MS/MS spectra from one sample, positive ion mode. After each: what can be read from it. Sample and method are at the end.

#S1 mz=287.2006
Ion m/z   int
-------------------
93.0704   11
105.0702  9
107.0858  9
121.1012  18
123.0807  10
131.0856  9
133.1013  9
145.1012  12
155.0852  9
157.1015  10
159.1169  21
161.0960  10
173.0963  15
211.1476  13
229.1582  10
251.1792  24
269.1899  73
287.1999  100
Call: Composition C19H27O2+; not identified further. Observed at 182 s.
Ranked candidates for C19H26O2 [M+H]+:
- 6% CC12CCC3C(CC=C4CCCCC43C)C1CC(=O)C2=O
- 4% CC12CCC3C(CC=C4CCCC(=O)C43C)C1CCC2=O
- 90% not listed
Peaks:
- 93.0704: C7H9+ (C12H18O2 lost)
- 105.0702: C8H9+ (C11H18O2 lost)
- 107.0858: C8H11+ (C11H16O2 lost)
- 121.1012: C9H13+ (C10H14O2 lost)
- 123.0807: C8H11O+ (C11H16O lost)
- 131.0856: C10H11+ (C9H16O2 lost)
- 133.1013: C10H13+ (C9H14O2 lost)
- 145.1012: C11H13+ (C8H14O2 lost)
- 155.0852: C12H11+ (C7H16O2 lost)
- 157.1015: C12H13+ (C7H14O2 lost)
- 159.1169: C12H15+ (C7H12O2 lost)
- 161.0960: C11H13O+ (C8H14O lost)
- 173.0963: C12H13O+ (C7H14O lost)
- 211.1476: C16H19+ (C3H8O2 lost)
- 229.1582: C16H21O+ (C3H6O lost)
- 251.1792: C19H23+ (2 H2O lost)
- 269.1899: C19H25O+ (H2O lost)
- 287.1999: C19H27O2+ precursor

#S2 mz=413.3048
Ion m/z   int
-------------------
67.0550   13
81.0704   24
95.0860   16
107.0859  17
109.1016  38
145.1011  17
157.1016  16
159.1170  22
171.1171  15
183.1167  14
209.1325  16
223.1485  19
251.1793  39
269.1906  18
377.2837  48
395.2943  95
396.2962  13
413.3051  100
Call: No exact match. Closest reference: 5beta-Bufol, CC(CCCC(C)(O)CO)C1CCC2C3C(O)CC4CC(O)CCC4(C)C3CC(O)C12C ([M+H-2H2O]+ 417.3363), shifted by -4.0313 (-H4). That gives C27H41O3+. Treat the relationship as a lead only. Observed at 204 s.
Peaks:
- 95.0860: C7H11+
- 107.0859: C8H11+
- 109.1016: C8H13+
- 145.1011: C11H13+
- 157.1016: C12H13+
- 159.1170: C12H15+
- 171.1171: C13H15+
- 183.1167: C14H15+
- 209.1325: C16H17+
- 223.1485: C17H19+ (C10H22O3 lost)
- 251.1793: C19H23+ (C8H18O3 lost)
- 269.1906: C19H25O+ (C8H16O2 lost)
- 377.2837: C27H37O+ (2 H2O lost)
- 395.2943: C27H39O2+ (H2O lost)
- 413.3051: C27H41O3+ precursor

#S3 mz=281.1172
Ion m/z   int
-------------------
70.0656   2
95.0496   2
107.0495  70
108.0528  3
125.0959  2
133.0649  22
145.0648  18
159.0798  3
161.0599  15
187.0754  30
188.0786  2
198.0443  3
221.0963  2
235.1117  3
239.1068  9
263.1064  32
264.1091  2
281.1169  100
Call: Composition C18H17O3+; not identified further. Observed at 195 s.
Peaks:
- 107.0495: C7H7O+ (C11H10O2 lost)
- 133.0649: C9H9O+ (C9H8O2 lost)
- 145.0648: C10H9O+ (C8H8O2 lost)
- 161.0599: C10H9O2+ (C8H8O lost)
- 187.0754: C12H11O2+ (C6H6O lost)
- 235.1117: C17H15O+ (CH2O2 lost)
- 239.1068: C16H15O2+ (C2H2O lost)
- 263.1064: C18H15O2+ (H2O lost)
- 281.1169: C18H17O3+ precursor

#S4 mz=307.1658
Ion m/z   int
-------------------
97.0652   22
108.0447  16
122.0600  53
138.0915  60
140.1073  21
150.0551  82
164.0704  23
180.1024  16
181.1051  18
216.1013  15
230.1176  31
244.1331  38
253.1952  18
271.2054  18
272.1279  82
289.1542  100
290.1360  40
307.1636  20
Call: Composition C16H23N2O4+; not identified further. Observed at 210 s.
Peaks:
- 97.0652: C6H9O+
- 108.0447: C6H6NO+ (C10H17NO3 lost)
- 122.0600: C7H8NO+ (C9H15NO3 lost)
- 138.0915: C8H12NO+ (C8H11NO3 lost)
- 140.1073: C8H14NO+ (C8H9NO3 lost)
- 150.0551: C8H8NO2+ (C8H15NO2 lost)
- 164.0704: C9H10NO2+ (C7H13NO2 lost)
- 180.1024: C10H14NO2+ (C6H9NO2 lost)
- 216.1013: C13H14NO2+ (C3H9NO2 lost)
- 230.1176: C14H16NO2+ (C2H7NO2 lost)
- 244.1331: C15H18NO2+ (CH5NO2 lost)
- 272.1279: C16H18NO3+ (H2O + NH3 lost)
- 289.1542: C16H21N2O3+ (H2O lost)
- 307.1636: C16H23N2O4+ precursor

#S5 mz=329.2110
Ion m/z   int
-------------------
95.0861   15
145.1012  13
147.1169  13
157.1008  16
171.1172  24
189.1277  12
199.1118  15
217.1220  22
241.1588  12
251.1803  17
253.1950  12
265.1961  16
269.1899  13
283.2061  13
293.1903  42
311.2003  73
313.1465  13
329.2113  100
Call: Composition C21H29O3+; not identified further. Observed at 216 s.
Ranked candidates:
- 30% Tetrahydrocortisone, CC12CCC(O)CC1CCC1C2C(=O)CC2(C)C1CCC2(O)C(=O)CO as [M+H-2H2O]+
- 14% CC(=O)C1=CCC2C3CC=C4CC(O)CCC4(C)C3CC(=O)C12C as [M+H]+
- 13% CC12CCC3C(CCC4CC(=O)CCC43C)C1=CC=C2C(=O)CO as [M+H]+
- 10% CC12CCC=CC1=CCC1C2C(=O)CC2(C)C(C(=O)CO)CCC12 as [M+H]+
- 33% not listed
Peaks:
- 95.0861: C7H11+
- 145.1012: C11H13+ (C10H16O3 lost)
- 147.1169: C11H15+ (C10H14O3 lost)
- 157.1008: C12H13+ (C9H16O3 lost)
- 171.1172: C13H15+ (C8H14O3 lost)
- 189.1277: C13H17O+ (C8H12O2 lost)
- 199.1118: C14H15O+ (C7H14O2 lost)
- 217.1220: C14H17O2+ (C7H12O lost)
- 241.1588: C17H21O+ (C4H8O2 lost)
- 251.1803: C19H23+ (C2H6O3 lost)
- 253.1950: C19H25+ (C2H4O3 lost)
- 265.1961: C20H25+ (CH2O2 + H2O lost)
- 269.1899: C19H25O+ (C2H4O2 lost)
- 283.2061: C20H27O+ (CH2O2 lost)
- 293.1903: C21H25O+ (2 H2O lost)
- 311.2003: C21H27O2+ (H2O lost)
- 329.2113: C21H29O3+ precursor

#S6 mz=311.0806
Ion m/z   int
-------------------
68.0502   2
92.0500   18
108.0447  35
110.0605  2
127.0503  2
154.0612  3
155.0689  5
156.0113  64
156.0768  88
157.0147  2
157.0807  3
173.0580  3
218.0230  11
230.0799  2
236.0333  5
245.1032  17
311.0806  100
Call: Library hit: Sulfadimethoxine; C12H14N4O4S; [M+H]+; COc1cc(NS(=O)(=O)c2ccc(N)cc2)nc(OC)n1. Could also be Sulfadoxine (COc1ncnc(NS(=O)(=O)c2ccc(N)cc2)c1OC). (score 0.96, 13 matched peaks). Observed at 217 s.
Peaks:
- 92.0500: C6H6N+
- 108.0447: C6H6NO+
- 110.0605: C6H8NO+
- 127.0503: C5H7N2O2+ (C7H8N2O2S lost)
- 154.0612: C6H8N3O2+ (C6H7NO2S lost)
- 156.0113: C6H6NO2S+ (C6H9N3O2 lost)
- 156.0768: C6H10N3O2+ (C6H5NO2S lost)
- 218.0230: C6H8N3O4S+ (C6H7N lost)
- 245.1032: C12H13N4O2+ (H2O2S lost)
- 311.0806: C12H15N4O4S+ precursor

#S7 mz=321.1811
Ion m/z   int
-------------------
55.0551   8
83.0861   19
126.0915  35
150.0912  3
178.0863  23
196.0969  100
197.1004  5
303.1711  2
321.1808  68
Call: Best ion formula, uncertain: C17H25N2O4+. Observed at 189 s.
Peaks:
- 55.0551: C4H7+
- 83.0861: C6H11+
- 126.0915: C7H12NO+ (C10H13NO3 lost)
- 178.0863: C10H12NO2+ (C7H13NO2 lost)
- 196.0969: C10H14NO3+ (C7H11NO lost)
- 321.1808: C17H25N2O4+ precursor

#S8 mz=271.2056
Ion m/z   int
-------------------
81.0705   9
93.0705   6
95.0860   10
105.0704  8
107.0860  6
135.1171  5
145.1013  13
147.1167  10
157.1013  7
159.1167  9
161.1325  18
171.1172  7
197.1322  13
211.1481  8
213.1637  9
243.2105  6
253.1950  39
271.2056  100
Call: Composition C19H27O+; not identified further. Class: Steroids and steroid derivatives. Observed at 208 s.
Peaks:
- 81.0705: C6H9+ (C13H18O lost)
- 93.0705: C7H9+ (C12H18O lost)
- 95.0860: C7H11+ (C12H16O lost)
- 105.0704: C8H9+ (C11H18O lost)
- 107.0860: C8H11+ (C11H16O lost)
- 135.1171: C10H15+ (C9H12O lost)
- 145.1013: C11H13+ (C8H14O lost)
- 147.1167: C11H15+ (C8H12O lost)
- 157.1013: C12H13+ (C7H14O lost)
- 159.1167: C12H15+ (C7H12O lost)
- 161.1325: C12H17+ (C7H10O lost)
- 171.1172: C13H15+ (C6H12O lost)
- 197.1322: C15H17+ (C4H10O lost)
- 211.1481: C16H19+ (C3H8O lost)
- 213.1637: C16H21+ (C3H6O lost)
- 243.2105: C18H27+ (CO lost)
- 253.1950: C19H25+ (H2O lost)
- 271.2056: C19H27O+ precursor

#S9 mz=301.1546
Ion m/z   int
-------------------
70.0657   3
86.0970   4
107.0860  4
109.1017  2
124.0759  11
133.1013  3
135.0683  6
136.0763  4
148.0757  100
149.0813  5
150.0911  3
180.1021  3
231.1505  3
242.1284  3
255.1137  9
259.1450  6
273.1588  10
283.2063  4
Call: Composition C17H21N2O3+; not identified further. Observed at 211 s.
Peaks:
- 124.0759: C7H10NO+ (C10H11NO2 lost)
- 136.0763: C8H10NO+ (C9H11NO2 lost)
- 148.0757: C9H10NO+ (C8H11NO2 lost)
- 255.1137: C15H15N2O2+ (C2H6O lost)
- 259.1450: C15H19N2O2+ (C2H2O lost)

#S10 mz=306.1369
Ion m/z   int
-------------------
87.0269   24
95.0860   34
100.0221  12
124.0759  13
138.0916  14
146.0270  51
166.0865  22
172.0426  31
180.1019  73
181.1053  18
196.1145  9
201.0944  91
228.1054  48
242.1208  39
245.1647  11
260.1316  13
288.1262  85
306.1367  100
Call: Likely formula C13H23NO5S ([M+H]+, ion C13H24NO5S+). Class: Carboxylic acids and derivatives. Observed at 188 s.
Peaks:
- 87.0269: C4H7S+
- 95.0860: C7H11+
- 100.0221: C4H6NS+
- 124.0759: C7H10NO+ (C6H14O4S lost)
- 138.0916: C8H12NO+ (C5H12O4S lost)
- 146.0270: C5H8NO2S+ (C8H16O3 lost)
- 166.0865: C9H12NO2+ (C4H12O3S lost)
- 172.0426: C7H10NO2S+ (C6H14O3 lost)
- 180.1019: C10H14NO2+ (C3H10O3S lost)
- 201.0944: C10H17O2S+ (C3H7NO3 lost)
- 228.1054: C11H18NO2S+ (C2H6O3 lost)
- 242.1208: C12H20NO2S+ (CH2O2 + H2O lost)
- 260.1316: C12H22NO3S+ (CH2O2 lost)
- 288.1262: C13H22NO4S+ (H2O lost)
- 306.1367: C13H24NO5S+ precursor

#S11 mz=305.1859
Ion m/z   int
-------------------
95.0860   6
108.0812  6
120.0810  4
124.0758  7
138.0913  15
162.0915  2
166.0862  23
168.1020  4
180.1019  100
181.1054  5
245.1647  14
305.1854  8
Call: Composition C17H25N2O3+; not identified further. Observed at 205 s.
Peaks:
- 95.0860: C7H11+
- 108.0812: C7H10N+ (C10H15NO3 lost)
- 124.0758: C7H10NO+ (C10H15NO2 lost)
- 138.0913: C8H12NO+ (C9H13NO2 lost)
- 166.0862: C9H12NO2+ (C8H13NO lost)
- 180.1019: C10H14NO2+ (C7H11NO lost)
- 245.1647: C15H21N2O+ (C2H4O2 lost)
- 305.1854: C17H25N2O3+ precursor

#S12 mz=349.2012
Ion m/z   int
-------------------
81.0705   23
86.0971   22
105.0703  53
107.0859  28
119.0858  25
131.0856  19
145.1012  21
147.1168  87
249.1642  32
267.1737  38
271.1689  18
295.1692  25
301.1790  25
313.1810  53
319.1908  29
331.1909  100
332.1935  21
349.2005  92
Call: Precursor ion composition C20H29O5+; no structure assigned. Observed at 182 s.
Peaks:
- 81.0705: C6H9+
- 105.0703: C8H9+
- 107.0859: C8H11+
- 119.0858: C9H11+
- 131.0856: C10H11+
- 145.1012: C11H13+
- 147.1168: C11H15+
- 249.1642: C19H21+ (CH8O5 lost)
- 267.1737: C19H23O+ (CH6O4 lost)
- 271.1689: C18H23O2+ (C2H6O3 lost)
- 295.1692: C20H23O2+ (3 H2O lost)
- 301.1790: C19H25O3+ (CH4O2 lost)
- 313.1810: C20H25O3+ (2 H2O lost)
- 319.1908: C19H27O4+ (CH2O lost)
- 331.1909: C20H27O4+ (H2O lost)
- 349.2005: C20H29O5+ precursor

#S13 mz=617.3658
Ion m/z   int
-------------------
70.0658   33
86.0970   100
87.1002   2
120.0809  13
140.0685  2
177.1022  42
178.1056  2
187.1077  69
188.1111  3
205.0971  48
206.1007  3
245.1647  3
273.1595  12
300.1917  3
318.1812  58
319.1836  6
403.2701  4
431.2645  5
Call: Likely formula C31H48N6O7 ([M+H]+, ion C31H49N6O7+). Observed at 214 s.
Peaks:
- 70.0658: C4H8N+
- 86.0970: C5H12N+
- 120.0809: C8H10N+
- 177.1022: C10H13N2O+
- 187.1077: C8H15N2O3+
- 205.0971: C11H13N2O2+
- 273.1595: C16H21N2O2+
- 318.1812: C17H24N3O3+
- 431.2645: C23H35N4O4+ (C8H14N2O3 lost)

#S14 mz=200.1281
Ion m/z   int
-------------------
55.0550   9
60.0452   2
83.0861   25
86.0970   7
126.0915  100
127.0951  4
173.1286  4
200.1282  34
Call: Likely formula C10H17NO3 ([M+H]+, ion C10H18NO3+). Observed at 198 s.
Peaks:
- 55.0550: C4H7+ (C6H11NO3 lost)
- 83.0861: C6H11+ (C4H7NO3 lost)
- 86.0970: C5H12N+ (C5H6O3 lost)
- 126.0915: C7H12NO+ (C3H6O2 lost)
- 200.1282: C10H18NO3+ precursor

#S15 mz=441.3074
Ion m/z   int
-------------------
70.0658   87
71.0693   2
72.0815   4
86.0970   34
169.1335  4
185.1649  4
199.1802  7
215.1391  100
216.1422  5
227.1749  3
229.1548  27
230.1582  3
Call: Likely formula C22H40N4O5 ([M+H]+, ion C22H41N4O5+). Class: Polypeptides. Observed at 183 s.
Ranked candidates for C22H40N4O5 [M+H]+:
- 4% CCC(C)C(NC(=O)C(N)CC(C)C)C(=O)N1CCCC1C(=O)NC(C(=O)O)C(C)C (in silico)
- 3% CC(C)CC(N)C(=O)NC(CC(C)C)C(=O)N1CCCC1C(=O)NC(C(=O)O)C(C)C (in silico)
- 3% CCC(C)C(N)C(=O)NC(C(=O)N1CCCC1C(=O)NC(C(=O)O)C(C)C)C(C)CC (in silico)
- 90% not listed
Peaks:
- 70.0658: C4H8N+
- 72.0815: C4H10N+
- 86.0970: C5H12N+
- 199.1802: C11H23N2O+
- 215.1391: C10H19N2O3+
- 229.1548: C11H21N2O3+

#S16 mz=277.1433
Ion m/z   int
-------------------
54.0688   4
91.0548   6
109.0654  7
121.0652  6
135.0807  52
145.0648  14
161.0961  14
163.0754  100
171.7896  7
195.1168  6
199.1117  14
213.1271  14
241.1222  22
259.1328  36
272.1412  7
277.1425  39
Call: Composition C16H21O4+; not identified further. Observed at 196 s.
Peaks:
- 91.0548: C7H7+ (C9H14O4 lost)
- 109.0654: C7H9O+ (C9H12O3 lost)
- 121.0652: C8H9O+ (C8H12O3 lost)
- 135.0807: C9H11O+ (C7H10O3 lost)
- 145.0648: C10H9O+ (C6H12O3 lost)
- 161.0961: C11H13O+ (C5H8O3 lost)
- 163.0754: C10H11O2+ (C6H10O2 lost)
- 195.1168: C15H15+ (CH6O4 lost)
- 199.1117: C14H15O+ (C2H6O3 lost)
- 213.1271: C15H17O+ (CH2O2 + H2O lost)
- 241.1222: C16H17O2+ (2 H2O lost)
- 259.1328: C16H19O3+ (H2O lost)
- 277.1425: C16H21O4+ precursor

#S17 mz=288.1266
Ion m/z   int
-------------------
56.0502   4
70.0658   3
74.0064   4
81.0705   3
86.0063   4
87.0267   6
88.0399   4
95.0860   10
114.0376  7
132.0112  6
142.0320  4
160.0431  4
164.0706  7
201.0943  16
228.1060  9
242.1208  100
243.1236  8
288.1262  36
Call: Composition C13H22NO4S+; not identified further. Class: Carboxylic acids and derivatives. Observed at 187 s.
Peaks:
- 56.0502: C3H6N+
- 86.0063: C3H4NS+
- 87.0267: C4H7S+
- 88.0399: C3H6NO2+
- 95.0860: C7H11+ (C6H11NO4S lost)
- 114.0376: C5H8NS+ (C8H14O4 lost)
- 132.0112: C4H6NO2S+ (C9H16O2 lost)
- 142.0320: C6H8NOS+ (C7H14O3 lost)
- 160.0431: C6H10NO2S+ (C7H12O2 lost)
- 164.0706: C9H10NO2+ (C4H12O2S lost)
- 201.0943: C10H17O2S+ (C3H5NO2 lost)
- 228.1060: C11H18NO2S+ (C2H4O2 lost)
- 242.1208: C12H20NO2S+ (CH2O2 lost)
- 288.1262: C13H22NO4S+ precursor

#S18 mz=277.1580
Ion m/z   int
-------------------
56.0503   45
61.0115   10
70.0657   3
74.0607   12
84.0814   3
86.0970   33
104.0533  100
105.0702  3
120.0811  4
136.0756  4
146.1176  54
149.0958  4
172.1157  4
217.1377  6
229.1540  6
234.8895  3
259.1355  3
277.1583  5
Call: Likely formula C12H24N2O3S ([M+H]+, ion C12H25N2O3S+). Class: Carboxylic acids and derivatives. Observed at 178 s.
Ranked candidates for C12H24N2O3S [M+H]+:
- 18% COC(=O)C(CC(C)C)NC(=O)C(N)CCSC (in silico)
- 82% not listed
Peaks:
- 56.0503: C3H6N+
- 61.0115: C2H5S+
- 74.0607: C3H8NO+
- 86.0970: C5H12N+ (C7H13NO3S lost)
- 104.0533: C4H10NS+ (C8H15NO3 lost)
- 120.0811: C8H10N+ (C4H15NO3S lost)
- 136.0756: C8H10NO+ (C4H15NO2S lost)
- 146.1176: C7H16NO2+ (C5H9NOS lost)
- 217.1377: C10H21N2OS+ (C2H4O2 lost)
- 229.1540: C11H21N2O3+ (CH4S lost)
- 277.1583: C12H25N2O3S+ precursor

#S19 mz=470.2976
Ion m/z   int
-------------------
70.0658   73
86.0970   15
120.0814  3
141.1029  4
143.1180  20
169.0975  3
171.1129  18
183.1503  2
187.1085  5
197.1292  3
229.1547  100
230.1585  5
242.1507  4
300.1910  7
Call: Likely formula C22H39N5O6 ([M+H]+, ion C22H40N5O6+). Class: Polypeptides. Observed at 179 s.
Peaks:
- 70.0658: C4H8N+
- 86.0970: C5H12N+
- 143.1180: C7H15N2O+
- 171.1129: C8H15N2O2+
- 187.1085: C8H15N2O3+
- 229.1547: C11H21N2O3+
- 242.1507: C11H20N3O3+
- 300.1910: C14H26N3O4+ (C8H14N2O2 lost)

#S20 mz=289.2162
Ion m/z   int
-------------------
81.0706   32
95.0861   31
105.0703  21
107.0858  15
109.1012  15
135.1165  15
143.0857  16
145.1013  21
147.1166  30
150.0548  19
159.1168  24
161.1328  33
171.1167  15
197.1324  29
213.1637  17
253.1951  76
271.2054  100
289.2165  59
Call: Composition C19H29O2+; not identified further. Observed at 209 s.
Peaks:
- 81.0706: C6H9+
- 95.0861: C7H11+ (C12H18O2 lost)
- 105.0703: C8H9+ (C11H20O2 lost)
- 107.0858: C8H11+ (C11H18O2 lost)
- 109.1012: C8H13+ (C11H16O2 lost)
- 135.1165: C10H15+ (C9H14O2 lost)
- 143.0857: C11H11+ (C8H18O2 lost)
- 145.1013: C11H13+ (C8H16O2 lost)
- 147.1166: C11H15+ (C8H14O2 lost)
- 159.1168: C12H15+ (C7H14O2 lost)
- 161.1328: C12H17+ (C7H12O2 lost)
- 171.1167: C13H15+ (C6H14O2 lost)
- 213.1637: C16H21+ (C3H8O2 lost)
- 253.1951: C19H25+ (2 H2O lost)
- 271.2054: C19H27O+ (H2O lost)
- 289.2165: C19H29O2+ precursor

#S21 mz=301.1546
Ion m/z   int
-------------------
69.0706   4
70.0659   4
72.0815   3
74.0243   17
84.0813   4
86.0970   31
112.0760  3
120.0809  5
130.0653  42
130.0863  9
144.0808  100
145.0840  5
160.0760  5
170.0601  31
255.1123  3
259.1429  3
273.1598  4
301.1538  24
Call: Composition C17H21N2O3+; not identified further. Observed at 178 s.
Peaks:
- 69.0706: C5H9+
- 74.0243: C2H4NO2+
- 84.0813: C5H10N+
- 86.0970: C5H12N+
- 120.0809: C8H10N+ (C9H11NO3 lost)
- 130.0653: C9H8N+ (C8H13NO3 lost)
- 130.0863: C6H12NO2+ (C11H9NO lost)
- 144.0808: C10H10N+ (C7H11NO3 lost)
- 160.0760: C10H10NO+ (C7H11NO2 lost)
- 170.0601: C11H8NO+ (C6H13NO2 lost)
- 273.1598: C16H21N2O2+ (CO lost)
- 301.1538: C17H21N2O3+ precursor

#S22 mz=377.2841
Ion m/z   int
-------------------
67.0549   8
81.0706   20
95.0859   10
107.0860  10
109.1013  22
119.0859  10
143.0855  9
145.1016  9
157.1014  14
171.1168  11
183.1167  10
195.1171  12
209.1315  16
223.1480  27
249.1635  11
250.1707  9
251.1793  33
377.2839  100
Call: Level 4: C27H37O+. Observed at 205 s.
Peaks:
- 67.0549: C5H7+
- 81.0706: C6H9+
- 95.0859: C7H11+
- 107.0860: C8H11+
- 109.1013: C8H13+
- 119.0859: C9H11+
- 143.0855: C11H11+
- 145.1016: C11H13+
- 157.1014: C12H13+
- 171.1168: C13H15+
- 183.1167: C14H15+ (C13H22O lost)
- 195.1171: C15H15+ (C12H22O lost)
- 223.1480: C17H19+ (C10H18O lost)
- 249.1635: C19H21+ (C8H16O lost)
- 251.1793: C19H23+ (C8H14O lost)
- 377.2839: C27H37O+ precursor

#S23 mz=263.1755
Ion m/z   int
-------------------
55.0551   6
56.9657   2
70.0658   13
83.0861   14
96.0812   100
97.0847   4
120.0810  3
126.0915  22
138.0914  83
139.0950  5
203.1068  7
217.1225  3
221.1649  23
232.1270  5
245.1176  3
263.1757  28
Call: Best ion formula, uncertain: C15H23N2O2+. Observed at 208 s.
Peaks:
- 55.0551: C4H7+
- 70.0658: C4H8N+ (C11H15NO2 lost)
- 83.0861: C6H11+ (C9H12N2O2 lost)
- 96.0812: C6H10N+ (C9H13NO2 lost)
- 126.0915: C7H12NO+ (C8H11NO lost)
- 138.0914: C8H12NO+ (C7H11NO lost)
- 203.1068: C13H15O2+ (C2H8N2 lost)
- 221.1649: C13H21N2O+ (C2H2O lost)
- 263.1757: C15H23N2O2+ precursor

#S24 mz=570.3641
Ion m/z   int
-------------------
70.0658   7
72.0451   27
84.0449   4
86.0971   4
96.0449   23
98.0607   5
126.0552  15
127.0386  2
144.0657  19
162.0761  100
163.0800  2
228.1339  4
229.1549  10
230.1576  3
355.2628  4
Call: Likely formula C30H51NO9 ([M+H]+, ion C30H52NO9+). Class: Steroids and steroid derivatives. Observed at 211 s.
Peaks:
- 70.0658: C4H8N+
- 72.0451: C3H6NO+
- 84.0449: C4H6NO+
- 86.0971: C5H12N+
- 96.0449: C5H6NO+
- 98.0607: C5H8NO+
- 126.0552: C6H8NO2+
- 144.0657: C6H10NO3+
- 162.0761: C6H12NO4+

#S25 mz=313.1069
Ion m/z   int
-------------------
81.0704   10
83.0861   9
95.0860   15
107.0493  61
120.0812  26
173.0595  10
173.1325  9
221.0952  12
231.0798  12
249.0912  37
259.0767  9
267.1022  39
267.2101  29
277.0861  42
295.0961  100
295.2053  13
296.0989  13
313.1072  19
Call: Precursor ion composition C18H17O5+; no structure assigned. Observed at 205 s.
Peaks:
- 81.0704: C6H9+
- 83.0861: C6H11+
- 95.0860: C7H11+
- 107.0493: C7H7O+
- 173.0595: C11H9O2+ (C7H8O3 lost)
- 231.0798: C17H11O+ (CH6O4 lost)
- 249.0912: C17H13O2+ (CH2O2 + H2O lost)
- 267.1022: C17H15O3+ (CH2O2 lost)
- 277.0861: C18H13O3+ (2 H2O lost)
- 295.0961: C18H15O4+ (H2O lost)
- 313.1072: C18H17O5+ precursor

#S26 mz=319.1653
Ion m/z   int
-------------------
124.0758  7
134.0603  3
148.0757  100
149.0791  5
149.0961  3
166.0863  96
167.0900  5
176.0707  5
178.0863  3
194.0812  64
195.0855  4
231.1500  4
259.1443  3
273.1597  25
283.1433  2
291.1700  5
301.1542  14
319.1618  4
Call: Likely formula C17H22N2O4 ([M+H]+, ion C17H23N2O4+). Observed at 217 s.
Peaks:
- 124.0758: C7H10NO+ (C10H13NO3 lost)
- 148.0757: C9H10NO+ (C8H13NO3 lost)
- 166.0863: C9H12NO2+ (C8H11NO2 lost)
- 176.0707: C10H10NO2+ (C7H13NO2 lost)
- 194.0812: C10H12NO3+ (C7H11NO lost)
- 231.1500: C14H19N2O+ (C3H4O3 lost)
- 273.1597: C16H21N2O2+ (CH2O2 lost)
- 291.1700: C16H23N2O3+ (CO lost)
- 301.1542: C17H21N2O3+ (H2O lost)
- 319.1618: C17H23N2O4+ precursor

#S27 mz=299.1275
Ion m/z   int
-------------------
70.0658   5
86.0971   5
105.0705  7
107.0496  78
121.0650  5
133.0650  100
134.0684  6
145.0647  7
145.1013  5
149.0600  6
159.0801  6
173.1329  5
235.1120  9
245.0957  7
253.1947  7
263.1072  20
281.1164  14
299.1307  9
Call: Enterolactone, C18H18O4, [M+H]+, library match (level 2). SMILES c1cc(O)cc(CC2C(=O)OCC2Cc2cccc(O)c2)c1. (Lignans, neolignans and related compounds > Furanoid lignans). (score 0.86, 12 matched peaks). Observed at 215 s.
Peaks:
- 105.0705: C8H9+ (C10H10O4 lost)
- 107.0496: C7H7O+ from *Cc1cccc(O)c1
- 121.0650: C8H9O+ (C10H10O3 lost)
- 133.0650: C9H9O+ (C9H10O3 lost)
- 145.0647: C10H9O+ (C8H10O3 lost)
- 149.0600: C9H9O2+ (C9H10O2 lost)
- 159.0801: C11H11O+ (C7H8O3 lost)
- 235.1120: C17H15O+ (CH2O2 + H2O lost)
- 245.0957: C18H13O+ (3 H2O lost)
- 263.1072: C18H15O2+ (2 H2O lost)
- 281.1164: C18H17O3+ (H2O lost)
- 299.1307: C18H19O4+ precursor

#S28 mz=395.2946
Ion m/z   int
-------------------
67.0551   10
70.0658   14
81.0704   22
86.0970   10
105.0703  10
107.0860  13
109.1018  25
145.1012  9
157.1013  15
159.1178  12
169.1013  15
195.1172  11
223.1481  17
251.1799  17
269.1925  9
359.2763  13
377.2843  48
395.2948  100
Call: Formula only (level 4): ion C27H39O2+; adduct uncertain. Observed at 202 s.
Peaks:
- 67.0551: C5H7+
- 81.0704: C6H9+
- 105.0703: C8H9+
- 107.0860: C8H11+
- 109.1018: C8H13+
- 145.1012: C11H13+
- 157.1013: C12H13+
- 159.1178: C12H15+
- 169.1013: C13H13+
- 195.1172: C15H15+
- 223.1481: C17H19+ (C10H20O2 lost)
- 251.1799: C19H23+ (C8H16O2 lost)
- 377.2843: C27H37O+ (H2O lost)
- 395.2948: C27H39O2+ precursor

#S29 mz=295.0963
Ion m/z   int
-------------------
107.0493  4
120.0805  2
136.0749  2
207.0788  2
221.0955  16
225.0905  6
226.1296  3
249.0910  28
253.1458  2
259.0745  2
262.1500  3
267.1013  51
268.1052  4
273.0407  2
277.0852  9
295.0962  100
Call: Composition C18H15O4+; not identified further. Observed at 204 s.
Peaks:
- 107.0493: C7H7O+ (C11H8O3 lost)
- 221.0955: C16H13O+ (C2H2O3 lost)
- 225.0905: C15H13O2+ (C3H2O2 lost)
- 249.0910: C17H13O2+ (CH2O2 lost)
- 267.1013: C17H15O3+ (CO lost)
- 277.0852: C18H13O3+ (H2O lost)
- 295.0962: C18H15O4+ precursor

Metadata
Organism or sample type: Rattus norvegicus
Mass spectrometer: Q Exactive
Extract: methanol-water methanol-water (1:1)
Latitude and longitude as deposited: 42.06 N, 87.67 W
Treatment: control diet
Material: feces
Method: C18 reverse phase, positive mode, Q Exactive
Time: time point 3
Sleep: sleep deprivation
Strain: Sprague Dawley
Dataset: ONR Primary - Stool and Plasma
MassIVE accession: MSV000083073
